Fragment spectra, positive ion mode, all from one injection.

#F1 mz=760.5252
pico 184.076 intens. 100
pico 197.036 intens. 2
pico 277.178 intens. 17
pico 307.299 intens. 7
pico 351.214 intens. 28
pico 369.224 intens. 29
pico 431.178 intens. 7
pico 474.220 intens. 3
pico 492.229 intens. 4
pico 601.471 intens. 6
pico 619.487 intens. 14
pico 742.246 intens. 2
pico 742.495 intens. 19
[M+H]+ of PC O-36:8, C44H74NO7P (rule-based lipid annotation). tR 139 s.
Fragment ions: m/z 307.299 C21H39O+; m/z 601.471 C41H61O3+; m/z 619.487 C38H68O4P+

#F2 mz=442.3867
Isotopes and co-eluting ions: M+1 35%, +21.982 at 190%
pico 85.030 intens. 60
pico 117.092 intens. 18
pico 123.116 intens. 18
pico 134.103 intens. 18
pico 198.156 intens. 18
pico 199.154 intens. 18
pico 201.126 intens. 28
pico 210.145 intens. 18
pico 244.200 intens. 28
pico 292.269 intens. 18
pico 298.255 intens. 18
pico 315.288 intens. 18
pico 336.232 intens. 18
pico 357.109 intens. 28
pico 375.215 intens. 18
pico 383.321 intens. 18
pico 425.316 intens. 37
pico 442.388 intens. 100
Lipid: CAR 19:0 (C26H51NO4, [M+H]+). The spectrum gives chain length, not branching or attachment site. tR 143 s.
Fragment ions: m/z 85.030 C4H5O2+; m/z 117.092 C6H13O2+; m/z 383.321 C23H43O4+ (loss of C3H9N); m/z 442.388 C26H52NO4+ precursor

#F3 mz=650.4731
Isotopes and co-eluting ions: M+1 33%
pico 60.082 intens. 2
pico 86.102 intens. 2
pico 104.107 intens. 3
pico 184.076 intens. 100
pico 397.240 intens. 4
Level 3: PC 26:0 | C34H68NO8P | [M+H]+. tR 138 s.

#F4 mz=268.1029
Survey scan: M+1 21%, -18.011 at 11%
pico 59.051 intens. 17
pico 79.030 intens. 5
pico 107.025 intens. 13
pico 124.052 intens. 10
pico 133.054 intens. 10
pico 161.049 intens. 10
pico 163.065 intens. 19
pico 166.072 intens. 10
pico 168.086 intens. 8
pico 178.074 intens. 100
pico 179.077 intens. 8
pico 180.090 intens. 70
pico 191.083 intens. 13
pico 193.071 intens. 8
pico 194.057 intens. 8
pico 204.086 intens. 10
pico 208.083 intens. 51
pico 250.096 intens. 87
Ion C10H14N5O4+, likely [M+H]+ of C10H13N5O4; structure open. Confidence 0.72. tR 140 s.
Candidates for C10H13N5O4 [M+H]+, with the chance of each: Formycin-A, Nc1ncnc2c(C3OC(CO)C(O)C3O)n[nH]c12 0.35; 2-(6-amino-3H-purin-2-yl)-5-(hydroxymethyl)oxolane-3,4-diol, Nc1nc(C2OC(CO)C(O)C2O)[nH]c2ncnc1-2 0.11; 2-(6-amino-7H-purin-8-yl)-5-(hydroxymethyl)oxolane-3,4-diol, Nc1ncnc2nc(C3OC(CO)C(O)C3O)[nH]c12 0.04; none of these 0.50
Fragment ions: m/z 59.051 C3H7O+; m/z 79.030 C4H3N2+; m/z 107.025 C5H3N2O+; m/z 124.052 C5H6N3O+; m/z 178.074 C7H8N5O+ (loss of C3H6O3); m/z 180.090 C7H10N5O+ (loss of C3H4O3); m/z 194.057 C8H8N3O3+ (loss of C2H6N2O); m/z 208.083 C8H10N5O2+ (loss of C2H4O2); m/z 250.096 C10H12N5O3+ (loss of H2O)

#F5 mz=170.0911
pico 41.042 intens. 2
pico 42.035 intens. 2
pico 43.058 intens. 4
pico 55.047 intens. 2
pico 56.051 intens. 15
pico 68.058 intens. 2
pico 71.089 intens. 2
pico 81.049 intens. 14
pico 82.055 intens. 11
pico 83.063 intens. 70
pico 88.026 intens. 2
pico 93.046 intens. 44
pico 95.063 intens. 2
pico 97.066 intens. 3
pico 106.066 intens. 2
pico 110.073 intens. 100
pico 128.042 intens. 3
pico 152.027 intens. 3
C7H11N3O2, seen as [M+H]+. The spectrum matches Histidine methyl ester, COC(=O)C(N)Cc1cnc[nH]1 (MSI level 2). tR 142 s.
Fragment ions: m/z 56.051 C3H6N+; m/z 93.046 C5H5N2+ (loss of C2H7NO2)

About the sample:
Species: Haliotis discus hannai
Mass spectrometer: ABI Sciex 5600 TripleTOF
Sample: method: positive ion mode, HILIC; acclimation: 30 °C for 62 days; treatment: 31 °C acute heat for 3 hours; material: hepatopancreas; heat exposure: group H exposure to 31°C for 3hours; chromatography: HILIC; Acquity UPLC BEH Amide (100 x 2.1mm, 1.7µm)
Project: Metabolomics Adaptation of Juvenile Pacific Abalone Haliotis discus hannai to Heat Stress
